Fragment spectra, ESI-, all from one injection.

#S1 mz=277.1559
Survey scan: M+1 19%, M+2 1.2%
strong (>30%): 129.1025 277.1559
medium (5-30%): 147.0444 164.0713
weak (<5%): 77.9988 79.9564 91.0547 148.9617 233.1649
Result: Composition C15H21N2O3-; not identified further. Class: Carboxylic acids and derivatives. (p = 1.00). Retention 125 s. Energy setting: 57.
Fragment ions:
  77.9988 = C4NO-
  91.0547 = C7H7-
  129.1025 = C6H13N2O-
  147.0444 = C9H7O2-
  164.0713 = C9H10NO2-
  233.1649 = C14H21N2O-
  277.1559 = precursor

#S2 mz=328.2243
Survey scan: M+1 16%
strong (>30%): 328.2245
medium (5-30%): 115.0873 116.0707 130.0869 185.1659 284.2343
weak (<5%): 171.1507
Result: Ion C16H30N3O4-, likely [M-H]- of C16H31N3O4; structure open. (p = 0.99). Retention 125 s. Energy setting: 57.
Fragment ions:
  115.0873 = C5H11N2O-
  116.0707 = C5H10NO2-
  130.0869 = C6H12NO2-
  185.1659 = C10H21N2O-
  284.2343 = C15H30N3O2-
  328.2245 = precursor
Possible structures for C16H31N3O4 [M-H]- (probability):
  Val-Ile-Val, CCC(C)C(NC(=O)C(N)C(C)C)C(=O)NC(C(=O)O)C(C)C 0.04
  Val-Val-Ile, CCC(C)C(NC(=O)C(NC(=O)C(N)C(C)C)C(C)C)C(=O)O 0.03
  Val-Leu-Val, CC(C)CC(NC(=O)C(N)C(C)C)C(=O)NC(C(=O)O)C(C)C 0.03
  other 0.90

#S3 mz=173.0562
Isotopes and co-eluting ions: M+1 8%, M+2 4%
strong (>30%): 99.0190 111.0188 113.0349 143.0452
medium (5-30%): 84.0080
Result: Composition C6H9N2O4-; not identified further. (p = 1.00). Retention 125 s. Energy setting: 57.
Fragment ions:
  84.0080 = C3H2NO2-
  99.0190 = C3H3N2O2-
  111.0188 = C4H3N2O2-
  113.0349 = C4H5N2O2-
  143.0452 = C5H7N2O3-

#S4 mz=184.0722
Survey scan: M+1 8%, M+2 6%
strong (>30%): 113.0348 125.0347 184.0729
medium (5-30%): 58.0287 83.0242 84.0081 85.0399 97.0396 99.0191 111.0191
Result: Composition C7H10N3O3-; not identified further. Class: Carboxylic acids and derivatives. (p = 1.00). Retention 127 s. Energy setting: 57.
Fragment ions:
  58.0287 = C2H4NO-
  83.0242 = C3H3N2O-
  84.0081 = C3H2NO2-
  85.0399 = C3H5N2O-
  97.0396 = C4H5N2O-
  99.0191 = C3H3N2O2-
  111.0191 = C4H3N2O2-
  113.0348 = C4H5N2O2-
  125.0347 = C5H5N2O2-
  184.0729 = precursor

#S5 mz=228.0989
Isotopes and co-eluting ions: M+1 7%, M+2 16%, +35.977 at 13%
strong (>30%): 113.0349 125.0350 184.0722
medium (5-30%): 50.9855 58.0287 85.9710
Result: Ion C9H14N3O4-, likely [M-H]- of C9H15N3O4; structure open. (p = 0.98). Retention 128 s. Energy setting: 57.
Fragment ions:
  58.0287 = C2H4NO-
  113.0349 = C4H5N2O2-
  125.0350 = C5H5N2O2-
  184.0722 = C7H10N3O3-
Possible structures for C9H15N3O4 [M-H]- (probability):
  3-[5-(1-hydroxyethyl)-3,6-dioxopiperazin-2-yl]propanamide, CC(O)C1NC(=O)C(CCC(N)=O)NC1=O (in silico) 0.08
  CC1NC(=O)CNC(=O)C(C(C)O)NC1=O (in silico) 0.03
  other 0.89

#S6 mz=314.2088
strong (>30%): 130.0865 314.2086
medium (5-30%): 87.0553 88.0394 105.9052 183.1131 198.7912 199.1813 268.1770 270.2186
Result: Ion C15H28N3O4-, likely [M-H]- of C15H29N3O4; structure open. (p = 0.97). Retention 129 s. Energy setting: 57.
Fragment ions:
  87.0553 = C3H7N2O-
  88.0394 = C3H6NO2-
  130.0865 = C6H12NO2-
  183.1131 = C9H15N2O2-
  199.1813 = C11H23N2O-
  270.2186 = C14H28N3O2-
  314.2086 = precursor
Possible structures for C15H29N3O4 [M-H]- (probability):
  Ala-Leu-Leu, CC(C)CC(NC(=O)C(CC(C)C)NC(=O)C(C)N)C(=O)O 0.20
  Ala-Ile-Ile, CCC(C)C(NC(=O)C(NC(=O)C(C)N)C(C)CC)C(=O)O 0.07
  Ala-Leu-Ile, CCC(C)C(NC(=O)C(CC(C)C)NC(=O)C(C)N)C(=O)O 0.07
  Ala-Ile-Leu, CCC(C)C(NC(=O)C(C)N)C(=O)NC(CC(C)C)C(=O)O 0.06
  other 0.60

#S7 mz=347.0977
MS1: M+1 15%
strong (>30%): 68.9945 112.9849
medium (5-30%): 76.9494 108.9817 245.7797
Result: Composition C13H16N4NaO6-; not identified further. This ion alone may not settle the call. (p = 0.92). Retention 130 s. Energy setting: 57.
Fragment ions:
  68.9945 = CH2NaO2-
  112.9849 = C2H2NaO4-

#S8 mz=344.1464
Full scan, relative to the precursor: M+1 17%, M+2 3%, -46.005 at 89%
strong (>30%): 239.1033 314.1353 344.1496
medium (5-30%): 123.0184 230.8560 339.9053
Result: Unassigned. Retention 130 s. Energy setting: 57.

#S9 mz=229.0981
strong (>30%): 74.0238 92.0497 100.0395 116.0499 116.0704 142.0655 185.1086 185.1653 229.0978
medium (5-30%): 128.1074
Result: C13H14N2O2, [M-H]-: Tetrahydroharman-3-carboxylic acid or an isomer (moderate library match). CC1NC(C(=O)O)Cc2c1[nH]c1ccccc21. (Alkaloids and derivatives > Harmala alkaloids). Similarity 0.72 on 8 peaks. Retention 130 s. Energy setting: 57.
Fragment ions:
  74.0238 = C2H4NO2-
  92.0497 = C6H6N-
  100.0395 = C4H6NO2-
  116.0499 = C8H6N-
  142.0655 = C10H8N-
  185.1086 = C12H13N2-
  229.0978 = precursor

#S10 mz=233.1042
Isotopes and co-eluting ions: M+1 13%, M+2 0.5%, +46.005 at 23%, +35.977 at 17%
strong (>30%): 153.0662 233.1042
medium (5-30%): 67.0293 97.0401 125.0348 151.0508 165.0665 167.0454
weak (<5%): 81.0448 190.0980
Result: Level 2: Cyclo(his-pro) | C11H14N4O2 | [M-H]- | O=C1NC(Cc2cnc[nH]2)C(=O)N2CCCC12. (Carboxylic acids and derivatives). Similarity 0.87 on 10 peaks. Retention 130 s. Energy setting: 57.
Fragment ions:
  67.0293 = C3H3N2-
  81.0448 = C4H5N2- (piece *Cc1cnc[nH]1)
  97.0401 = C4H5N2O-
  125.0348 = C5H5N2O2-
  151.0508 = C7H7N2O2- (piece *C1NC(=O)C2CCCN2C1=O)
  153.0662 = C7H9N2O2- (piece *C1NC(=O)C2CCCN2C1=O)
  165.0665 = C8H9N2O2- (piece *CC1NC(=O)C2CCCN2C1=O)
  190.0980 = C10H12N3O-
  233.1042 = precursor

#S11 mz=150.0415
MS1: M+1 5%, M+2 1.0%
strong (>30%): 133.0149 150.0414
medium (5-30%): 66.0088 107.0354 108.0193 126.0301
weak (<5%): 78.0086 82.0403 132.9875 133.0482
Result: guanine, C5H5N5O, [M-H]-, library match (level 2). SMILES Oc1nc(=N)[nH]c2[nH]cnc12. Compound class: Organoheterocyclic compounds > Imidazopyrimidines. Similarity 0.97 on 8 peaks. Retention 131 s. Energy setting: 57.
Fragment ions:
  78.0086 = C3N3-
  82.0403 = C3H4N3-
  107.0354 = C4H3N4-
  108.0193 = C4H2N3O-
  150.0414 = precursor

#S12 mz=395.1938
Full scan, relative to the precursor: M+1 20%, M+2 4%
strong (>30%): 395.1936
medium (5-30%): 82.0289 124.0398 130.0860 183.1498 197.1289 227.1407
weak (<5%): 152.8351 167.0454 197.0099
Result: Ion C18H27N4O6-, likely [M-H]- of C18H28N4O6; structure open. (p = 0.95). Retention 131 s. Energy setting: 57.
Fragment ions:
  82.0289 = C4H4NO-
  124.0398 = C6H6NO2-
  130.0860 = C6H12NO2-
  167.0454 = C7H7N2O3-
  183.1498 = C10H19N2O-
  197.1289 = C10H17N2O2-
  395.1936 = precursor
Possible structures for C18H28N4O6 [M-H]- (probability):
  CCC(C)C(NC(=O)C1CCCN1C(=O)CNC(=O)C1CCC(=O)N1)C(=O)O (in silico) 0.10
  CC(C)CC(NC(=O)C1CCCN1C(=O)CNC(=O)C1CCC(=O)N1)C(=O)O (in silico) 0.07
  other 0.83

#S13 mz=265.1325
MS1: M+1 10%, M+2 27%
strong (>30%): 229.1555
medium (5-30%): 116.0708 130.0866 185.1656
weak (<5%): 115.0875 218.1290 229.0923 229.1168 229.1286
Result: Ion C11H22ClN2O3-, likely [M+Cl]- of C11H22N2O3; structure open. Class: Carboxylic acids and derivatives. (p = 0.97). Retention 132 s. Energy setting: 57.
Fragment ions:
  116.0708 = C5H10NO2-
  130.0866 = C6H12NO2-
  185.1656 = C10H21N2O-
  229.1555 = C11H21N2O3-
Possible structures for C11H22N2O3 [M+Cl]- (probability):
  Valylleucine, CC(C)CC(NC(=O)C(N)C(C)C)C(=O)O 0.27
  ValylIsoleucine, CCC(C)C(NC(=O)C(N)C(C)C)C(=O)O 0.14
  Leucylvaline, CC(C)CC(N)C(=O)NC(C(=O)O)C(C)C 0.04
  other 0.55

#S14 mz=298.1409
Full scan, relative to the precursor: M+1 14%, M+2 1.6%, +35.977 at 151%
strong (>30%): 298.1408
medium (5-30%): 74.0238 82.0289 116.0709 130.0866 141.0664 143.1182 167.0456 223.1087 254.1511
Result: Composition C13H20N3O5-; not identified further. (p = 0.93). Retention 132 s. Energy setting: 57.
Fragment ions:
  74.0238 = C2H4NO2-
  82.0289 = C4H4NO-
  116.0709 = C5H10NO2-
  130.0866 = C6H12NO2-
  141.0664 = C6H9N2O2-
  143.1182 = C7H15N2O-
  167.0456 = C7H7N2O3-
  223.1087 = C11H15N2O3-
  254.1511 = C12H20N3O3-
  298.1408 = precursor

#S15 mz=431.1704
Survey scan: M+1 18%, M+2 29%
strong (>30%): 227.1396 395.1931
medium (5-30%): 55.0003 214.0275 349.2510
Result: Ion C18H28ClN4O6-, likely [M+Cl]- of C18H28N4O6; structure open. Class: Polypeptides. This ion alone may not settle the call. (p = 0.93). Retention 132 s. Energy setting: 57.
Fragment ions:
  227.1396 = C11H19N2O3-
  395.1931 = C18H27N4O6-

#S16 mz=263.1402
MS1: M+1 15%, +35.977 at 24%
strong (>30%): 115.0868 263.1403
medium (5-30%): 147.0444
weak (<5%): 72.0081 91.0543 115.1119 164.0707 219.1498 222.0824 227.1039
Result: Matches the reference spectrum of Valylphenylalanine. Formula C14H20N2O3, ion [M-H]-, structure CC(C)C(N)C(=O)NC(Cc1ccccc1)C(=O)O. Compound class: Organic acids and derivatives > Carboxylic acids and derivatives. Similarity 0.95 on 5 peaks. Retention 133 s. Energy setting: 57.
Fragment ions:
  91.0543 = C7H7- (piece *Cc1ccccc1)
  115.0868 = C5H11N2O- (piece *NC(=O)C(N)C(C)C)
  147.0444 = C9H7O2- (piece *C(Cc1ccccc1)C(=O)O)
  164.0707 = C9H10NO2- (piece *NC(Cc1ccccc1)C(=O)O)
  219.1498 = C13H19N2O-
  263.1403 = precursor

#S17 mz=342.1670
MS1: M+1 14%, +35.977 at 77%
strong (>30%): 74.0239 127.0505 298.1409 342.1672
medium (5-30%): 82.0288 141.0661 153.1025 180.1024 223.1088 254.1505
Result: Ion C15H24N3O6-, likely [M-H]- of C15H25N3O6; structure open. (p = 0.99). Retention 133 s. Energy setting: 57.
Fragment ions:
  74.0239 = C2H4NO2-
  82.0288 = C4H4NO-
  127.0505 = C5H7N2O2-
  141.0661 = C6H9N2O2-
  153.1025 = C8H13N2O-
  180.1024 = C10H14NO2-
  223.1088 = C11H15N2O3-
  298.1409 = C13H20N3O5-
  342.1672 = precursor
Possible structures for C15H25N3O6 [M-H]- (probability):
  CC(C)CC(NC(=O)C1CCC(=O)N1)C(=O)NC(C(=O)O)C(C)O (in silico) 0.06
  CCC(C)C(NC(=O)C1CCC(=O)N1)C(=O)NC(C(=O)O)C(C)O (in silico) 0.05
  other 0.89

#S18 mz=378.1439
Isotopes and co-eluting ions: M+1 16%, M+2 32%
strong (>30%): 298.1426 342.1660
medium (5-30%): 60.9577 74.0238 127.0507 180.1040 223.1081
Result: Ion C15H25ClN3O6-, likely [M+Cl]- of C15H25N3O6; structure open. This ion alone may not settle the call. (p = 0.92). Retention 133 s. Energy setting: 57.
Fragment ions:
  74.0238 = C2H4NO2-
  127.0507 = C5H7N2O2-
  342.1660 = C15H24N3O6-

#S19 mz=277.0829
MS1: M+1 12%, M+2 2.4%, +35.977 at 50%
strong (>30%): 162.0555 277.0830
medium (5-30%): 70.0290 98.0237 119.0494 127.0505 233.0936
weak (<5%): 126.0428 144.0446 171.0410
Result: Composition C13H13N2O5-; not identified further. Class: Carboxylic acids and derivatives. (p = 0.96). Retention 134 s. Energy setting: 57.
Fragment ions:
  70.0290 = C3H4NO-
  98.0237 = C4H4NO2-
  119.0494 = C8H7O-
  127.0505 = C5H7N2O2-
  144.0446 = C9H6NO-
  162.0555 = C9H8NO2-
  171.0410 = C6H7N2O4-
  233.0936 = C12H13N2O3-
  277.0830 = precursor

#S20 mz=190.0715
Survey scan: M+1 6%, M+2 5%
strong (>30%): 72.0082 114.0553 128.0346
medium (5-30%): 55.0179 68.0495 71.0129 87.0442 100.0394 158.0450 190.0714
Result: Ion C7H12NO5-, likely [M-H]- of C7H13NO5; structure open. Class: Carboxylic acids and derivatives. (p = 0.99). Retention 134 s. Energy setting: 57.
Fragment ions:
  55.0179 = C3H3O-
  68.0495 = C4H6N-
  71.0129 = C3H3O2-
  72.0082 = C2H2NO2-
  87.0442 = C4H7O2-
  100.0394 = C4H6NO2-
  114.0553 = C5H8NO2-
  128.0346 = C5H6NO3-
  158.0450 = C6H8NO4-
  190.0714 = precursor
Possible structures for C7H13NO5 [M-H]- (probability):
  COC(=O)C(C)NC(CO)C(=O)O (in silico) 0.07
  COC(=O)C(CO)NC(C)C(=O)O (in silico) 0.03
  other 0.90

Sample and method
Acquired on: Thermo Q Exactive HF hybrid Orbitrap
Study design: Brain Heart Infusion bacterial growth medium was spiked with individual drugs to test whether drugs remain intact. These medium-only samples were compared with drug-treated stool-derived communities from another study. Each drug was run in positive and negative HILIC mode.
Medium: Brain Heart Infusion
Treatment: Dextromethorphanhydrobromidemonohydrate
Material: bacterial growth medium
Dose: 20 µM
Run type: medium control
Data set: Bioaccumulation and degradation of drugs in stool-derived communities
